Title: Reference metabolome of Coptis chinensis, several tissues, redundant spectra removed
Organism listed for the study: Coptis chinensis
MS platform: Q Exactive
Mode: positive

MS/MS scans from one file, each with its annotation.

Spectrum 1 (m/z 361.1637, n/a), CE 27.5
- 107.0494 | 464 C7H7O+
- 157.0641 | 345 C11H9O+
- 161.0593 | 591 C10H9O2+
- 167.0703 | 1000 C9H11O3+
- 181.0859 | 910 C10H13O3+
- 189.0910 | 808 C12H13O2+
- 207.1010 | 318 C12H15O3+
- 285.1115 | 317 C17H17O4+ (loss of C3H8O2)
- 317.1371 | 339
- 361.1644 | 902 precursor
ID: Composition C20H25O6+; not identified further. (p = 1.00)

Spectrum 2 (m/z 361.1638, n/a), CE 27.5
- 107.0495 | 191 C7H7O+
- 137.0598 | 125 C8H9O2+
- 161.0596 | 120 C10H9O2+
- 167.0703 | 607 C9H11O3+
- 181.0856 | 321 C10H13O3+
- 189.0910 | 247 C12H13O2+
- 285.1124 | 127 C17H17O4+ (loss of C3H8O2)
- 315.1222 | 140 C18H19O5+ (loss of C2H6O)
- 343.1553 | 222 C20H23O5+ (loss of H2O)
- 361.1642 | 1000 precursor
ID: Composition C20H25O6+; not identified further. (p = 1.00)

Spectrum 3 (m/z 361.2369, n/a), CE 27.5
- 81.0706 | 177 C6H9+
- 93.0707 | 154 C7H9+
- 95.0860 | 229 C7H11+
- 105.0704 | 164 C8H9+
- 107.0858 | 177 C8H11+
- 157.1008 | 596 C12H13+
- 293.1902 | 1000 C21H25O+ (loss of CH8O3)
- 311.2005 | 671 C21H27O2+ (loss of CH6O2)
- 325.2161 | 254 C22H29O2+ (loss of 2 H2O)
- 361.2363 | 198 precursor
ID: Composition C22H33O4+; not identified further. (p = 1.00)

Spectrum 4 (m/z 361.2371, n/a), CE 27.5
- 81.0705 | 336 C6H9+
- 93.0704 | 301 C7H9+
- 95.0861 | 224 C7H11+
- 105.0705 | 290 C8H9+
- 107.0860 | 314 C8H11+
- 119.0853 | 231 C9H11+
- 157.1010 | 280 C12H13+
- 293.1895 | 905 C21H25O+ (loss of CH8O3)
- 325.2166 | 1000 C22H29O2+ (loss of 2 H2O)
- 361.2374 | 929 precursor
ID: Composition C22H33O4+; not identified further. (p = 1.00)

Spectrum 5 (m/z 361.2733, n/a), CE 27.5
- 67.0551 | 934 C5H7+
- 85.0655 | 686 C5H9O+
- 93.0705 | 522 C7H9+
- 107.0860 | 433 C8H11+
- 121.1015 | 424 C9H13+
- 135.1169 | 446 C10H15+
- 147.1167 | 344 C11H15+
- 277.2164 | 431 C18H29O2+ (loss of C5H8O)
- 320.2555 | 541
- 361.2741 | 1000 precursor
ID: Composition C23H37O3+; not identified further. (p = 0.98)

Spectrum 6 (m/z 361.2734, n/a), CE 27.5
- 79.0549 | 708 C6H7+
- 81.0706 | 726 C6H9+
- 93.0704 | 1000 C7H9+
- 107.0860 | 783 C8H11+
- 119.0857 | 630 C9H11+
- 121.1013 | 579 C9H13+
- 133.1014 | 740 C10H13+
- 145.1013 | 580 C11H13+
- 259.2055 | 578 C18H27O+
- 361.2746 | 968 precursor
ID: Composition C23H37O3+; not identified further. (p = 1.00)

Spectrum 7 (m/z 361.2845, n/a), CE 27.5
- 67.0550 | 54 C5H7+
- 69.0706 | 32 C5H9+
- 81.0706 | 98 C6H9+
- 83.0612 | 54 C4H7N2+
- 93.0703 | 55 C7H9+
- 95.0862 | 82 C7H11+
- 96.0812 | 46 C6H10N+
- 119.0857 | 35 C9H11+
- 343.2730 | 66
- 361.2845 | 1000 precursor
ID: Composition C22H37N2O2+; not identified further. (p = 0.95)

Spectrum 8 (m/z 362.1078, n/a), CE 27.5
- 53.0396 | 63 C4H5+
- 55.0188 | 98 C3H3O+
- 69.0343 | 62 C4H5O+
- 81.0343 | 194 C5H5O+
- 85.0291 | 95 C4H5O2+
- 99.0446 | 1000 C5H7O2+
- 109.0288 | 57 C6H5O2+
- 127.0392 | 85 C6H7O3+
ID: Tentative composition C14H20NO10+. (p = 0.81)

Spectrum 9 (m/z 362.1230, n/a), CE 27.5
- 121.0650 | 488 C8H9O+
- 165.0908 | 117 C10H13O2+
- 212.0470 | 132 C13H8O3+•
- 227.0700 | 388 C14H11O3+
- 255.0650 | 125 C15H11O4+
- 256.0359 | 127 C14H8O5+•
- 271.0599 | 396 C15H11O5+ (loss of C3H9NO2)
- 299.0548 | 652 C16H11O6+ (loss of C2H9NO)
- 317.0651 | 252 C16H13O7+ (loss of C2H7N)
- 362.1222 | 1000 precursor
ID: Composition C18H20NO7+; not identified further. (p = 0.97)

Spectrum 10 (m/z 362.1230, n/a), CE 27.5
- 121.0650 | 488 C8H9O+
- 165.0908 | 117 C10H13O2+
- 212.0470 | 132 C13H8O3+•
- 227.0700 | 388 C14H11O3+
- 255.0650 | 125 C15H11O4+
- 256.0359 | 127 C14H8O5+•
- 271.0599 | 396 C15H11O5+ (loss of C3H9NO2)
- 299.0548 | 652 C16H11O6+ (loss of C2H9NO)
- 317.0651 | 252 C16H13O7+ (loss of C2H7N)
- 362.1222 | 1000 precursor
ID: Composition C18H20NO7+; not identified further. (p = 0.97)

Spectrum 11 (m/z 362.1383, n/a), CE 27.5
- 318.1125 | 285 C20H16NO3+ (loss of C2H4O)
- 330.1132 | 54 C21H16NO3+ (loss of CH4O)
- 332.0915 | 136 C20H14NO4+ (loss of C2H6)
- 346.1075 | 326 C21H16NO4+ (loss of CH4)
- 347.1152 | 244 C21H17NO4+•
- 362.1386 | 1000 precursor
ID: Likely formula C22H20NO4 ([M]+, ion C22H20NO4+). (p = 0.96).
Chance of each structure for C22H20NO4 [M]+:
  COc1ccc2c(c[n+](C)c3c4cc5c(cc4c(C)cc23)OCO5)c1OC: 31%
  not listed: 69%

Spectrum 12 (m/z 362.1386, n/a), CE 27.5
- 99.0445 | 84 C5H7O2+
- 103.0547 | 71 C8H7+
- 107.0499 | 71 C7H7O+
- 214.1229 | 119 C14H16NO+
- 318.1123 | 268 C20H16NO3+ (loss of C2H4O)
- 330.1137 | 62 C21H16NO3+ (loss of CH4O)
- 332.0919 | 156 C20H14NO4+ (loss of C2H6)
- 346.1073 | 504 C21H16NO4+ (loss of CH4)
- 347.1152 | 485 C21H17NO4+•
- 362.1375 | 1000 precursor
ID: Composition C22H20NO4+; not identified further. (p = 1.00)

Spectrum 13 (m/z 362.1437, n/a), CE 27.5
- 85.0290 | 1000 C4H5O2+
- 97.0288 | 264 C5H5O2+
- 127.0389 | 266 C6H7O3+
- 137.0596 | 522 C8H9O2+
- 145.0492 | 373 C6H9O4+
- 165.0543 | 230 C9H9O3+
- 180.0865 | 201 C6H14NO5+
- 183.0648 | 160 C9H11O4+
- 249.0750 | 218 C13H13O5+
- 362.1441 | 336 precursor
ID: Composition C15H24NO9+; not identified further. (p = 1.00)

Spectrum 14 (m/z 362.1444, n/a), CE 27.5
- 69.0342 | 119 C4H5O+
- 85.0291 | 1000 C4H5O2+
- 97.0289 | 166 C5H5O2+
- 127.0392 | 251 C6H7O3+
- 137.0598 | 332
- 145.0492 | 277 C6H9O4+
- 165.0545 | 204 C9H9O3+
- 180.0870 | 148 C6H14NO5+
- 200.0927 | 152
- 362.1452 | 355 precursor
ID: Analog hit: 2-[4-(2-hydroxyethyl)phenoxy]-6-(hydroxymethyl)oxane-3,4,5-triol | OCCc1ccc(OC2OC(CO)C(O)C(O)C2O)cc1 | [M+NH4]+ | delta +43.9898 | +CO2. Ion C15H24NO9+, neutral C15H20O9. Treat the relationship as a lead only.

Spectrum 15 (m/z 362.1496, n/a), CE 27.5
- 118.0654 | 189 C8H8N+
- 130.0654 | 288 C9H8N+
- 132.0809 | 283 C9H10N+
- 144.0808 | 931 C10H10N+
- 146.0601 | 1000 C9H8NO+
- 174.0549 | 814 C10H8NO2+
- 188.0707 | 873 C11H10NO2+
- 217.0976 | 181 C12H13N2O2+
- 259.1231 | 222 C18H15N2+
- 362.1497 | 687 precursor
ID: Likely formula C21H19N3O3 ([M+H]+, ion C21H20N3O3+). (p = 0.99).
Chance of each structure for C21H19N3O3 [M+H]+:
  Indole-3-acetyl-L-tryptophan, O=C(Cc1c[nH]c2ccccc12)NC(Cc1c[nH]c2ccccc12)C(=O)O: 17%
  O=C(CNC(Cc1c[nH]c2ccccc12)C(=O)O)c1c[nH]c2ccccc12 (in silico): 6%
  not listed: 77%

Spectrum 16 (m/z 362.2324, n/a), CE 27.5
- 81.0707 | 157 C6H9+
- 121.0650 | 131 C8H9O+
- 137.0600 | 70 C8H9O2+
- 149.0599 | 219 C9H9O2+
- 161.0599 | 173 C10H9O2+
- 175.0755 | 139 C11H11O2+
- 189.0913 | 77 C12H13O2+
- 346.1073 | 105
- 347.1152 | 114
- 362.2330 | 1000 precursor
ID: Composition C21H32NO4+; not identified further. (p = 0.96)

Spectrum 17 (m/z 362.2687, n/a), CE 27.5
- 67.0551 | 152 C5H7+
- 79.0551 | 143 C6H7+
- 81.0707 | 192 C6H9+
- 91.0547 | 116 C7H7+
- 93.0704 | 175 C7H9+
- 95.0860 | 122 C7H11+
- 105.0703 | 117 C8H9+
- 107.0860 | 106 C8H11+
- 149.0596 | 100 C9H9O2+
- 362.2687 | 1000 precursor
ID: Composition C22H36NO3+; not identified further. (p = 0.98)

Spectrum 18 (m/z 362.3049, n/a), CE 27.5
- 131.0492 | 194 C9H7O+
- 137.0596 | 83 C8H9O2+
- 145.0650 | 161 C10H9O+
- 149.0598 | 1000 C9H9O2+
- 151.0755 | 368 C9H11O2+
- 159.0804 | 136 C11H11O+
- 163.0753 | 486 C10H11O2+
- 177.0912 | 140 C11H13O2+
- 345.2769 | 67
- 362.3047 | 991 precursor
ID: Level 3: C23H39NO2 | [M+H]+ | CCCCCCCCCCCCCCCNC(C(=O)O)c1ccccc1 or isomer Chain, branch and double-bond positions are not determined.

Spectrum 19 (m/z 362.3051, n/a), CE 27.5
- 95.0861 | 128 C7H11+
- 131.0491 | 182 C9H7O+
- 145.0648 | 120 C10H9O+
- 149.0598 | 1000 C9H9O2+
- 151.0755 | 347 C9H11O2+
- 159.0807 | 133 C11H11O+
- 163.0753 | 474 C10H11O2+
- 177.0912 | 126 C11H13O2+
- 308.2946 | 168
- 362.3051 | 989 precursor
ID: C23H39NO2, [M+H]+: CCCCCCCCCCCCCCCNC(C(=O)O)c1ccccc1 or an isomer (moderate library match). Chain, branch and double-bond positions are not determined.

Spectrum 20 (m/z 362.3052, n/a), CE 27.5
- 71.0861 | 47 C5H11+
- 72.0816 | 1000 C4H10N+
- 98.0607 | 75 C5H8NO+
- 264.2320 | 102 C17H30NO+ (loss of C6H10O)
- 362.3052 | 704 precursor
ID: Composition C23H40NO2+; not identified further. Class: Pyrrolidines. (p = 0.99)

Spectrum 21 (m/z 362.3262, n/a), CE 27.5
- 56.0503 | 43 C3H6N+
- 58.0661 | 64 C3H8N+
- 86.0608 | 67 C4H8NO+
- 88.0763 | 211 C4H10NO+
- 104.0711 | 71 C4H10NO2+
- 132.1024 | 68 C6H14NO2+
- 166.1075 | 44 C6H16NO4+
- 270.2791 | 500 C17H36NO+ (loss of C3H8O3)
- 314.3051 | 165 C19H40NO2+ (loss of CH4O2)
- 362.3264 | 1000 precursor
ID: Composition C20H44NO4+; not identified further. Class: Organonitrogen compounds. (p = 0.97)

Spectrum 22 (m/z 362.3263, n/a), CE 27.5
- 56.0504 | 36 C3H6N+
- 58.0661 | 60 C3H8N+
- 74.0609 | 49 C3H8NO+
- 86.0607 | 68 C4H8NO+
- 88.0764 | 209 C4H10NO+
- 104.0711 | 45 C4H10NO2+
- 132.1020 | 68 C6H14NO2+
- 270.2792 | 494 C17H36NO+ (loss of C3H8O3)
- 314.3055 | 180 C19H40NO2+ (loss of CH4O2)
- 362.3265 | 1000 precursor
ID: Composition C20H44NO4+; not identified further. Class: Organonitrogen compounds. (p = 0.97).
Chance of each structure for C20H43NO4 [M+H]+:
  3-[2,3-dihydroxypropyl(tetradecyl)amino]propane-1,2-diol, CCCCCCCCCCCCCCN(CC(O)CO)CC(O)CO: 23%
  not listed: 77%

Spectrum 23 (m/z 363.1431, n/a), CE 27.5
- 167.0703 | 1000 C9H11O3+
- 318.1097 | 129 C17H18O6+•
- 333.1316 | 51
- 345.1338 | 54 C19H21O6+ (loss of H2O)
ID: Likely formula C19H22O7 ([M+H]+, ion C19H23O7+). (p = 0.96)

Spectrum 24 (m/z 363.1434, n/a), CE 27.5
- 167.0702 | 1000 C9H11O3+
- 318.1095 | 157 C17H18O6+•
- 333.1327 | 55 C18H21O6+ (loss of CH2O)
- 345.1336 | 42 C19H21O6+ (loss of H2O)
ID: Composition C19H23O7+; not identified further. (p = 0.99)

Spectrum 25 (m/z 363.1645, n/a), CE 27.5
- 58.0660 | 105
- 81.0341 | 82 C5H5O+
- 85.0291 | 93 C4H5O2+
- 97.0286 | 59 C5H5O2+
- 99.0446 | 1000 C5H7O2+
- 117.0549 | 115 C5H9O3+
- 193.0819 | 69
ID: Likely formula C16H26O9 ([M+H]+, ion C16H27O9+). Class: Saccharolipids. (p = 0.92).
Chance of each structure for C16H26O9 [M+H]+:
  C=C(CCO)C(=O)OCC1OC(OC(=O)CC(C)C)C(O)C(O)C1O (in silico): 10%
  not listed: 90%

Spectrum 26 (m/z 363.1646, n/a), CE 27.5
- 81.0342 | 94 C5H5O+
- 85.0291 | 70 C4H5O2+
- 97.0287 | 42 C5H5O2+
- 99.0446 | 1000 C5H7O2+
- 117.0549 | 93 C5H9O3+
- 127.0394 | 40 C6H7O3+
- 167.0703 | 82 C9H11O3+
ID: Likely formula C16H26O9 ([M+H]+, ion C16H27O9+). Class: Saccharolipids. (p = 0.94).
Chance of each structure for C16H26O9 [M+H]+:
  C=C(CCO)C(=O)OCC1OC(OC(=O)CC(C)C)C(O)C(O)C1O (in silico): 10%
  not listed: 90%

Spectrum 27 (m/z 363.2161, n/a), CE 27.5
- 55.0551 | 349 C4H7+
- 57.0344 | 548 C3H5O+
- 67.0551 | 305 C5H7+
- 79.0548 | 439 C6H7+
- 107.0860 | 306 C8H11+
- 135.0807 | 359 C9H11O+
- 159.0806 | 207 C11H11O+
- 167.0704 | 202 C9H11O3+
- 289.1800 | 514 C18H25O3+ (loss of C3H6O2)
- 363.2165 | 1000 precursor
ID: Composition C21H31O5+; not identified further. (p = 1.00)

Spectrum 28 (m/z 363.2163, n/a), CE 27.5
- 55.0552 | 303 C4H7+
- 57.0345 | 616 C3H5O+
- 67.0551 | 385 C5H7+
- 79.0549 | 395 C6H7+
- 81.0705 | 234 C6H9+
- 107.0860 | 277 C8H11+
- 135.0806 | 258 C9H11O+
- 159.0805 | 296 C11H11O+
- 289.1792 | 480 C18H25O3+ (loss of C3H6O2)
- 363.2165 | 1000 precursor
ID: Composition C21H31O5+; not identified further. (p = 1.00)

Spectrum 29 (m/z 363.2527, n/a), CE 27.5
- 67.0550 | 207 C5H7+
- 69.0707 | 178 C5H9+
- 81.0704 | 190 C6H9+
- 93.0704 | 195 C7H9+
- 95.0861 | 194 C7H11+
- 107.0858 | 157 C8H11+
- 135.1169 | 230 C10H15+
- 191.1066 | 1000 C12H15O2+
- 345.2427 | 770 C22H33O3+ (loss of H2O)
- 363.2513 | 509 precursor
ID: Composition C22H35O4+; not identified further. (p = 1.00)

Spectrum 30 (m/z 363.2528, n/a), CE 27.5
- 57.0708 | 147 C4H9+
- 81.0705 | 57 C6H9+
- 85.0656 | 105 C5H9O+
- 109.0652 | 126 C7H9O+
- 135.0809 | 68 C9H11O+
- 151.0756 | 90 C9H11O2+
- 193.1227 | 119 C12H17O2+
- 261.1849 | 1000 C17H25O2+
- 345.2408 | 108
- 363.2526 | 198 precursor
ID: Composition C22H35O4+; not identified further. (p = 1.00)

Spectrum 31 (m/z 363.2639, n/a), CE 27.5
- 67.0551 | 190 C5H7+
- 79.0549 | 89 C6H7+
- 81.0707 | 158 C6H9+
- 85.0767 | 1000 C4H9N2+
- 93.0705 | 151 C7H9+
- 95.0862 | 168 C7H11+
- 121.1012 | 113 C9H13+
- 321.2519 | 99
- 345.2534 | 164 C21H33N2O2+ (loss of H2O)
- 363.2633 | 830 precursor
ID: Tentative composition C21H35N2O3+. (p = 0.85)

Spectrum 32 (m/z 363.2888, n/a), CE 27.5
- 67.0549 | 112 C5H7+
- 69.0706 | 251 C5H9+
- 81.0705 | 261 C6H9+
- 95.0861 | 352 C7H11+
- 107.0857 | 114 C8H11+
- 119.0856 | 102 C9H11+
- 121.1012 | 172 C9H13+
- 123.0808 | 1000 C8H11O+
- 179.1429 | 436 C12H19O+
- 307.2257 | 92
ID: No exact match. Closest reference: FA 20:3 ([M+H]+ 307.2632), shifted by +56.0262 (+C3H4O). That gives C23H38O3 ([M+H]+). The link is tentative.

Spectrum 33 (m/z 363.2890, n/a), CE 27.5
- 109.0651 | 64 C7H9O+
- 123.0808 | 93 C8H11O+
- 179.1430 | 1000 C12H19O+
- 322.1091 | 45
- 363.2895 | 704 precursor
ID: Precursor ion composition C23H39O3+; no structure assigned.

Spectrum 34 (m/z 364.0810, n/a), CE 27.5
- 264.0656 | 48 C16H10NO3+
- 292.0601 | 92 C17H10NO4+ (loss of C3H4O2)
- 303.0530 | 59
- 318.0756 | 67 C19H12NO4+ (loss of CH2O2)
- 320.0550 | 162 C18H10NO5+ (loss of C2H4O)
- 331.0481 | 38
- 346.0715 | 37 C20H12NO5+ (loss of H2O)
- 348.0491 | 65 C19H10NO6+ (loss of CH4)
- 349.0575 | 102 C19H11NO6+•
- 364.0812 | 1000 precursor
ID: Likely formula C20H13NO6 ([M+H]+, ion C20H14NO6+). (p = 0.93)

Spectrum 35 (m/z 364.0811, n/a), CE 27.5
- 265.0734 | 61 C16H11NO3+•
- 292.0606 | 112 C17H10NO4+ (loss of C3H4O2)
- 318.0753 | 60 C19H12NO4+ (loss of CH2O2)
- 320.0554 | 256 C18H10NO5+ (loss of C2H4O)
- 321.0630 | 126 C18H11NO5+•
- 334.0707 | 214 C19H12NO5+ (loss of CH2O)
- 348.0490 | 62
- 349.0594 | 65 C19H11NO6+•
- 349.0935 | 75
- 364.0805 | 1000 precursor
ID: Likely formula C20H13NO6 ([M+H]+, ion C20H14NO6+). (p = 0.93)

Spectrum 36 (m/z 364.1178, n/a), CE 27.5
- 334.0707 | 1000 C19H12NO5+ (loss of C2H6)
- 348.0860 | 45 C20H14NO5+ (loss of CH4)
- 349.0943 | 379 C20H15NO5+•
- 364.1179 | 752 precursor
ID: Composition C21H18NO5+; not identified further. (p = 0.99)

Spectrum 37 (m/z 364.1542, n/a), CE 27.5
- 306.1113 | 58
- 320.1285 | 289 C20H18NO3+ (loss of C2H4O)
- 332.1261 | 59
- 334.1071 | 270 C20H16NO4+ (loss of C2H6)
- 348.1228 | 564 C21H18NO4+ (loss of CH4)
- 349.1304 | 224 C21H19NO4+•
- 364.1547 | 1000 precursor
ID: Likely formula C22H22NO4 ([M]+, ion C22H22NO4+). (p = 0.96).
Chance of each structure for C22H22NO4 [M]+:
  CCc1c2[n+](cc3c(OC)c(OC)ccc13)CCc1cc3c(cc1-2)OCO3: 8%
  Coralyne, COc1cc2cc3c4cc(OC)c(OC)cc4cc[n+]3c(C)c2cc1OC: 6%
  CCc1c2c(OC)c(OC)ccc2cc2[n+]1CCc1cc3c(cc1-2)OCO3: 5%
  not listed: 81%

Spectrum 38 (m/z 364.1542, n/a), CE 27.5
- 167.0700 | 39 C9H11O3+
- 168.0736 | 34
- 306.1128 | 61 C19H16NO3+ (loss of C3H6O)
- 318.0768 | 32
- 320.1279 | 293 C20H18NO3+ (loss of C2H4O)
- 332.1282 | 64 C21H18NO3+ (loss of CH4O)
- 334.1073 | 274 C20H16NO4+ (loss of C2H6)
- 348.1228 | 609 C21H18NO4+ (loss of CH4)
- 349.1310 | 272 C21H19NO4+•
- 364.1541 | 1000 precursor
ID: Likely formula C22H22NO4 ([M]+, ion C22H22NO4+). (p = 0.96).
Chance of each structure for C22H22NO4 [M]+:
  CCc1c2[n+](cc3c(OC)c(OC)ccc13)CCc1cc3c(cc1-2)OCO3: 8%
  Coralyne, COc1cc2cc3c4cc(OC)c(OC)cc4cc[n+]3c(C)c2cc1OC: 6%
  CCc1c2c(OC)c(OC)ccc2cc2[n+]1CCc1cc3c(cc1-2)OCO3: 5%
  not listed: 81%
